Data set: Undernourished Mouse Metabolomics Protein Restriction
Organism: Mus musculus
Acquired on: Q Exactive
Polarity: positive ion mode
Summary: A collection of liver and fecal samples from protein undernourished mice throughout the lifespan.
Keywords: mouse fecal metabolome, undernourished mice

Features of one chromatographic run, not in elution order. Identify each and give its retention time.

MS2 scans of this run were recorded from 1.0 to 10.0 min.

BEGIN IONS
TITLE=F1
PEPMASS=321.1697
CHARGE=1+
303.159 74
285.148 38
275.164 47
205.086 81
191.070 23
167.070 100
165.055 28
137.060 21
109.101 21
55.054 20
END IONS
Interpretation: The ion is C18H25O5+. RT = 6.0 min.
Peaks: m/z 303.159 C18H23O4+ loss of H2O; m/z 285.148 C18H21O3+ loss of 2 H2O; m/z 275.164 C17H23O3+ loss of CH2O2; m/z 205.086 C12H13O3+; m/z 191.070 C11H11O3+; m/z 167.070 C9H11O3+; m/z 165.055 C9H9O3+; m/z 137.060 C8H9O2+; m/z 109.101 C8H13+; m/z 55.054 C4H7+

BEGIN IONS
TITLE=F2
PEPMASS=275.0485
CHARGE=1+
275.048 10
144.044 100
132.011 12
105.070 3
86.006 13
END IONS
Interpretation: Ion C13H11N2O3S+, likely [M+H]+ of C13H10N2O3S; structure open. RT = 5.2 min.
Peaks: m/z 275.048 C13H11N2O3S+ precursor; m/z 144.044 C9H6NO+; m/z 132.011 C4H6NO2S+; m/z 86.006 C3H4NS+
Structure candidates for C13H10N2O3S [M+H]+, most likely first: 0.49 Indolokine A4, O=C(C1=NC(C(=O)O)CS1)c1c[nH]c2ccccc12; 0.51 something else

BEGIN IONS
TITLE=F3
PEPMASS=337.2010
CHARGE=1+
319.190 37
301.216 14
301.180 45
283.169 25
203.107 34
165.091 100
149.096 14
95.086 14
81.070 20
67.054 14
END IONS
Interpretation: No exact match. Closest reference: FA 18:2;O3 ([M+H-2H2O]+ 293.2111), shifted by +43.9898 (+CO2). That gives C19H29O5+. The formula is firmer than the structure. RT = 6.1 min.
Peaks: m/z 319.190 C19H27O4+ loss of H2O; m/z 301.180 C19H25O3+ loss of 2 H2O; m/z 283.169 C19H23O2+ loss of 3 H2O; m/z 203.107 C13H15O2+; m/z 165.091 C10H13O2+; m/z 149.096 C10H13O+; m/z 95.086 C7H11+; m/z 81.070 C6H9+; m/z 67.054 C5H7+

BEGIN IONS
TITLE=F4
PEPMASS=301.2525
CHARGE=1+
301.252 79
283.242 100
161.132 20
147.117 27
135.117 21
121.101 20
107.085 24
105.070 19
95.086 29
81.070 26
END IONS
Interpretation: The ion is C21H33O+. Likely class: Steroids and steroid derivatives. RT = 7.6 min.
Peaks: m/z 301.252 C21H33O+ precursor; m/z 283.242 C21H31+ loss of H2O; m/z 161.132 C12H17+; m/z 147.117 C11H15+; m/z 135.117 C10H15+; m/z 121.101 C9H13+; m/z 107.085 C8H11+; m/z 105.070 C8H9+; m/z 95.086 C7H11+; m/z 81.070 C6H9+

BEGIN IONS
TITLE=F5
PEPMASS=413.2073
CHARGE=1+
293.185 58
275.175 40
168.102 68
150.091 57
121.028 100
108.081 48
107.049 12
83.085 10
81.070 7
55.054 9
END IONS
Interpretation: The ion is C23H29N2O5+. RT = 5.5 min.
Peaks: m/z 293.185 C16H25N2O3+; m/z 275.175 C16H23N2O2+; m/z 168.102 C9H14NO2+; m/z 150.091 C9H12NO+; m/z 121.028 C7H5O2+; m/z 108.081 C7H10N+; m/z 107.049 C7H7O+; m/z 83.085 C6H11+; m/z 81.070 C6H9+; m/z 55.054 C4H7+

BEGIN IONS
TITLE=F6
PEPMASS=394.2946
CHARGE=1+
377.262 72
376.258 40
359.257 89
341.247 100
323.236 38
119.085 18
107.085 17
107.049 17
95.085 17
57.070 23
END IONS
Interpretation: Ion C23H40NO4+, likely [M+NH4]+ of C23H36O4; structure open. Likely class: Steroids and steroid derivatives. RT = 6.5 min.
Peaks: m/z 359.257 C23H35O3+ loss of H2O + NH3; m/z 341.247 C23H33O2+ loss of 2 H2O + NH3; m/z 323.236 C23H31O+ loss of H9NO3; m/z 119.085 C9H11+; m/z 107.085 C8H11+; m/z 107.049 C7H7O+; m/z 95.085 C7H11+; m/z 57.070 C4H9+
Structure candidates for C23H36O4 [M+NH4]+, most likely first: 0.10 Nor-3k, 7a-COOH, CC(CC(=O)O)C1CCC2C3C(O)CC4CC(=O)CCC4(C)C3CCC12C; 0.08 CC(CC(=O)O)C1CCC2C3CC(O)C4CC(=O)CCC4(C)C3CCC12C; 0.82 something else

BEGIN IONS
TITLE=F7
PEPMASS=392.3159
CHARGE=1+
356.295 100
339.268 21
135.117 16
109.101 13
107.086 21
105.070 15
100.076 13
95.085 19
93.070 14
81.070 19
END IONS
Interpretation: The ion is C24H42NO3+. Likely class: Steroids and steroid derivatives. RT = 6.4 min.
Peaks: m/z 356.295 C24H38NO+ loss of 2 H2O; m/z 339.268 C24H35O+ loss of 2 H2O + NH3; m/z 135.117 C10H15+; m/z 109.101 C8H13+; m/z 107.086 C8H11+; m/z 105.070 C8H9+; m/z 100.076 C5H10NO+; m/z 95.085 C7H11+; m/z 93.070 C7H9+; m/z 81.070 C6H9+

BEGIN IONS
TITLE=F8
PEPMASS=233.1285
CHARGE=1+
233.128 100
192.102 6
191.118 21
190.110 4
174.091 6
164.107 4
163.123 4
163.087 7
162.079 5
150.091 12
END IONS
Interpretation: Ion C13H17N2O2+, likely [M+H]+ of C13H16N2O2; structure open. RT = 6.1 min.
Peaks: m/z 233.128 C13H17N2O2+ precursor; m/z 192.102 C11H14NO2+ loss of C2H3N; m/z 191.118 C11H15N2O+ loss of C2H2O; m/z 190.110 C11H14N2O+•; m/z 174.091 C11H12NO+ loss of C2H5NO; m/z 164.107 C10H14NO+ loss of C3H3NO; m/z 163.123 C10H15N2+ loss of C3H2O2; m/z 163.087 C9H11N2O+ loss of C4H6O; m/z 162.079 C9H10N2O+•; m/z 150.091 C9H12NO+ loss of C4H5NO

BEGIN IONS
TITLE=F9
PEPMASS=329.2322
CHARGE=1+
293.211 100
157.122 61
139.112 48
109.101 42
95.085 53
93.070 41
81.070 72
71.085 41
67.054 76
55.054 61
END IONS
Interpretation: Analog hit: FA 18:3;O | [M+H]+ | delta +34.0055 | +H2O2. Likely C18H32O5, observed as [M+H]+. Reads as two hydroxyls across a double bond. The scaffold is a hypothesis. RT = 5.8 min.
Peaks: m/z 157.122 C9H17O2+; m/z 109.101 C8H13+; m/z 95.085 C7H11+; m/z 93.070 C7H9+; m/z 81.070 C6H9+; m/z 71.085 C5H11+; m/z 67.054 C5H7+; m/z 55.054 C4H7+

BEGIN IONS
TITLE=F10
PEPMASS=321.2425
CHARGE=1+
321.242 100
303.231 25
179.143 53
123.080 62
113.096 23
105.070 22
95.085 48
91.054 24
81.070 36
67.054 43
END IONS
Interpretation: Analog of FA 20:4; mass difference +15.9949, +O. That gives C20H32O3 ([M+H]+). Treat the relationship as a lead only. RT = 7.5 min.
Peaks: m/z 321.242 C20H33O3+ precursor; m/z 303.231 C20H31O2+ loss of H2O; m/z 179.143 C12H19O+; m/z 123.080 C8H11O+; m/z 113.096 C7H13O+; m/z 105.070 C8H9+; m/z 95.085 C7H11+; m/z 91.054 C7H7+; m/z 81.070 C6H9+; m/z 67.054 C5H7+

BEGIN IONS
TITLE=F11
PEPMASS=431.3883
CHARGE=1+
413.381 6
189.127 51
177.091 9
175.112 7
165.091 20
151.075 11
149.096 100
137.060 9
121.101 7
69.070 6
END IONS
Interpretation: The ion is C29H51O2+. RT = 8.6 min.
Peaks: m/z 189.127 C13H17O+; m/z 177.091 C11H13O2+; m/z 175.112 C12H15O+; m/z 165.091 C10H13O2+; m/z 151.075 C9H11O2+; m/z 149.096 C10H13O+; m/z 137.060 C8H9O2+; m/z 121.101 C9H13+; m/z 69.070 C5H9+

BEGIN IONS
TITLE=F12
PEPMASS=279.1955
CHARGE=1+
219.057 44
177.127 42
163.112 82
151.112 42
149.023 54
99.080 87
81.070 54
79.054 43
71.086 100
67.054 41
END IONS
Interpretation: The ion is C17H27O3+. RT = 7.0 min.
Peaks: m/z 177.127 C12H17O+; m/z 163.112 C11H15O+; m/z 151.112 C10H15O+; m/z 99.080 C6H11O+; m/z 81.070 C6H9+; m/z 79.054 C6H7+; m/z 71.086 C5H11+; m/z 67.054 C5H7+

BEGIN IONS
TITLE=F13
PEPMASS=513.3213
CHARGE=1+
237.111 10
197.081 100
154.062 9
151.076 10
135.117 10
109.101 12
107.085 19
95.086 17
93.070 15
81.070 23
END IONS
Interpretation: Best ion formula, uncertain: C31H45O6+. RT = 8.6 min.
Peaks: m/z 237.111 C13H17O4+; m/z 197.081 C10H13O4+; m/z 151.076 C9H11O2+; m/z 135.117 C10H15+; m/z 109.101 C8H13+; m/z 107.085 C8H11+; m/z 95.086 C7H11+; m/z 93.070 C7H9+; m/z 81.070 C6H9+

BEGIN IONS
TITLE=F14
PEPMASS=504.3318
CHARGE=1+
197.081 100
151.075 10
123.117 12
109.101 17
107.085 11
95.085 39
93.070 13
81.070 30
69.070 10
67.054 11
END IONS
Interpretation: The ion is C29H46NO6+. RT = 8.4 min.
Peaks: m/z 197.081 C10H13O4+; m/z 151.075 C9H11O2+; m/z 123.117 C9H15+; m/z 109.101 C8H13+; m/z 107.085 C8H11+; m/z 95.085 C7H11+; m/z 93.070 C7H9+; m/z 81.070 C6H9+; m/z 69.070 C5H9+; m/z 67.054 C5H7+

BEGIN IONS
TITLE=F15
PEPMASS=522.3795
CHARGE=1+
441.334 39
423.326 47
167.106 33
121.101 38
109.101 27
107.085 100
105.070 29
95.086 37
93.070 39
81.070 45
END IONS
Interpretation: The ion is C30H52NO6+. Likely class: Prenol lipids. RT = 6.4 min.
Peaks: m/z 441.334 C29H45O3+ loss of CH7NO3; m/z 423.326 C29H43O2+ loss of CH9NO4; m/z 167.106 C10H15O2+; m/z 121.101 C9H13+; m/z 109.101 C8H13+; m/z 107.085 C8H11+; m/z 105.070 C8H9+; m/z 95.086 C7H11+; m/z 93.070 C7H9+; m/z 81.070 C6H9+

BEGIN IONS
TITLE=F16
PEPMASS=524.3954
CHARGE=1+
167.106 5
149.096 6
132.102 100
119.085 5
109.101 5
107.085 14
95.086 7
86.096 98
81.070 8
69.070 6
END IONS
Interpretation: The ion is best explained as C30H54NO6+. RT = 6.9 min.
Peaks: m/z 167.106 C10H15O2+; m/z 149.096 C10H13O+; m/z 132.102 C6H14NO2+; m/z 119.085 C9H11+; m/z 109.101 C8H13+; m/z 107.085 C8H11+; m/z 95.086 C7H11+; m/z 86.096 C5H12N+; m/z 81.070 C6H9+; m/z 69.070 C5H9+

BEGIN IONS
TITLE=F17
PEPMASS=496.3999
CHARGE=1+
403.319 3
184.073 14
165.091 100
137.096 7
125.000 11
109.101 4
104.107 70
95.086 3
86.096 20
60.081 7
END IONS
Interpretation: The ion is C29H54NO5+. Likely class: Prenol lipids. RT = 8.1 min.
Peaks: m/z 184.073 C9H12O4+•; m/z 165.091 C10H13O2+; m/z 137.096 C9H13O+

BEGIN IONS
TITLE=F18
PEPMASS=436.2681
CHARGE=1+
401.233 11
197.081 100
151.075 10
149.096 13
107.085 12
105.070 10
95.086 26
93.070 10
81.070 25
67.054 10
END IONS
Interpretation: Ion C24H38NO6+, likely [M+NH4]+ of C24H34O6; structure open. Likely class: Prenol lipids. RT = 7.6 min.
Peaks: m/z 401.233 C24H33O5+ loss of H2O + NH3; m/z 197.081 C10H13O4+; m/z 151.075 C9H11O2+; m/z 149.096 C10H13O+; m/z 107.085 C8H11+; m/z 105.070 C8H9+; m/z 95.086 C7H11+; m/z 93.070 C7H9+; m/z 81.070 C6H9+; m/z 67.054 C5H7+

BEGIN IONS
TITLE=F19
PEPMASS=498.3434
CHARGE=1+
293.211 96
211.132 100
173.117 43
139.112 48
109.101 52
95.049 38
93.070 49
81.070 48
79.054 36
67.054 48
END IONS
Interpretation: The ion is C27H48NO7+. RT = 6.0 min.
Peaks: m/z 293.211 C18H29O3+; m/z 211.132 C12H19O3+; m/z 173.117 C9H17O3+; m/z 139.112 C9H15O+; m/z 109.101 C8H13+; m/z 95.049 C6H7O+; m/z 93.070 C7H9+; m/z 81.070 C6H9+; m/z 79.054 C6H7+; m/z 67.054 C5H7+

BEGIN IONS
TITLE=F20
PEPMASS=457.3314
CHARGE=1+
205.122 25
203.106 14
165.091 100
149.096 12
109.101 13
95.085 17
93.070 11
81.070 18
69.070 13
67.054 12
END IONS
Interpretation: The ion is C29H45O4+. Likely class: Prenol lipids. RT = 8.4 min.
Peaks: m/z 205.122 C13H17O2+; m/z 203.106 C13H15O2+; m/z 165.091 C10H13O2+; m/z 149.096 C10H13O+; m/z 109.101 C8H13+; m/z 95.085 C7H11+; m/z 93.070 C7H9+; m/z 81.070 C6H9+; m/z 69.070 C5H9+; m/z 67.054 C5H7+

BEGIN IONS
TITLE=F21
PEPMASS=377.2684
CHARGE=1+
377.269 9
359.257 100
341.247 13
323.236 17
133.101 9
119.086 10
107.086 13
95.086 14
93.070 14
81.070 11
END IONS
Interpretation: Level 3: related to the [M+H-H2O]+ ion of Deoxycholic acid, CC(CCC(=O)O)C1CCC2C3CCC4CC(O)CCC4(C)C3CC(O)C12C, with +O -CH2 (+1.9793 Da). That gives C23H37O4+. The link is tentative. RT = 6.2 min.
Peaks: m/z 377.269 C23H37O4+ precursor; m/z 359.257 C23H35O3+ loss of H2O; m/z 341.247 C23H33O2+ loss of 2 H2O; m/z 323.236 C23H31O+ loss of 3 H2O; m/z 133.101 C10H13+; m/z 119.086 C9H11+; m/z 107.086 C8H11+; m/z 95.086 C7H11+; m/z 93.070 C7H9+; m/z 81.070 C6H9+

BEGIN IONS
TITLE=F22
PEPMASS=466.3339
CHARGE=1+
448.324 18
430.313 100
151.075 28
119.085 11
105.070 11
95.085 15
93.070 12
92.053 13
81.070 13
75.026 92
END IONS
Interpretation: Ion C27H48NO3S+, likely [M+H]+ of C27H47NO3S; structure open. Likely class: Steroids and steroid derivatives. RT = 7.1 min.
Peaks: m/z 448.324 C27H46NO2S+ loss of H2O; m/z 430.313 C27H44NOS+ loss of 2 H2O; m/z 151.075 C9H11O2+; m/z 119.085 C9H11+; m/z 105.070 C8H9+; m/z 95.085 C7H11+; m/z 93.070 C7H9+; m/z 92.053 C3H10NS+; m/z 81.070 C6H9+; m/z 75.026 C3H7S+
Structure candidates for C27H47NO3S [M+H]+, most likely first: 0.16 CSCCNC(=O)CCC(C)C1CCC2C3CCC4CC(O)CCC4(C)C3CC(O)C12C; 0.11 CSCCNC(=O)CCC(C)C1CCC2C3C(O)CC4CC(O)CCC4(C)C3CCC12C; 0.03 CSCCNC(=O)CCC(C)C1CCC2C3CC(O)C4CC(O)CCC4(C)C3CCC12C (in silico); 0.70 something else

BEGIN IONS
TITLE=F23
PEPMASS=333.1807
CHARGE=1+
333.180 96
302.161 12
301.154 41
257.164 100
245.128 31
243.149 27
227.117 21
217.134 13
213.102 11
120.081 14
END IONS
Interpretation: Ion C18H25N2O4+, likely [M+H]+ of C18H24N2O4; structure open. RT = 5.2 min.
Peaks: m/z 333.180 C18H25N2O4+ precursor; m/z 302.161 C17H22N2O3+•; m/z 301.154 C17H21N2O3+ loss of CH4O; m/z 257.164 C16H21N2O+ loss of C2H4O3; m/z 245.128 C14H17N2O2+ loss of C4H8O2; m/z 243.149 C15H19N2O+ loss of C3H6O3; m/z 227.117 C14H15N2O+; m/z 217.134 C13H17N2O+; m/z 213.102 C13H13N2O+; m/z 120.081 C8H10N+

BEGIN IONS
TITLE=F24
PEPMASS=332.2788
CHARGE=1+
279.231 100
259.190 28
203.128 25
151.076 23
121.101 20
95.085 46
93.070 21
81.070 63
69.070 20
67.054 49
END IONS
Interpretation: Ion C18H38NO4+, likely [M+NH4]+ of C18H34O4; structure open. Likely class: Fatty Acyls. RT = 6.7 min.
Peaks: m/z 279.231 C18H31O2+ loss of 2 H2O + NH3; m/z 259.190 C14H27O4+ loss of C4H11N; m/z 203.128 C10H19O4+; m/z 151.076 C9H11O2+; m/z 121.101 C9H13+; m/z 95.085 C7H11+; m/z 93.070 C7H9+; m/z 81.070 C6H9+; m/z 69.070 C5H9+; m/z 67.054 C5H7+

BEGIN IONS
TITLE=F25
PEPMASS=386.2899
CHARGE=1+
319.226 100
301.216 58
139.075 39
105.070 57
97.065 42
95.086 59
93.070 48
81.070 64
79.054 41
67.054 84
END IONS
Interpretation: The ion is C21H40NO5+. RT = 6.6 min.
Peaks: m/z 319.226 C20H31O3+ loss of CH9NO2; m/z 301.216 C20H29O2+ loss of CH11NO3; m/z 139.075 C8H11O2+; m/z 105.070 C8H9+; m/z 97.065 C6H9O+; m/z 95.086 C7H11+; m/z 93.070 C7H9+; m/z 81.070 C6H9+; m/z 79.054 C6H7+; m/z 67.054 C5H7+

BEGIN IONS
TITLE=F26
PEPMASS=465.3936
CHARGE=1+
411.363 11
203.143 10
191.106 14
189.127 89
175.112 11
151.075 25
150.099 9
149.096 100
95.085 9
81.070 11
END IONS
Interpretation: Best ion formula, uncertain: C29H53O4+. RT = 7.3 min.
Peaks: m/z 411.363 C29H47O+ loss of 3 H2O; m/z 203.143 C14H19O+; m/z 191.106 C12H15O2+; m/z 189.127 C13H17O+; m/z 175.112 C12H15O+; m/z 151.075 C9H11O2+; m/z 149.096 C10H13O+; m/z 95.085 C7H11+; m/z 81.070 C6H9+
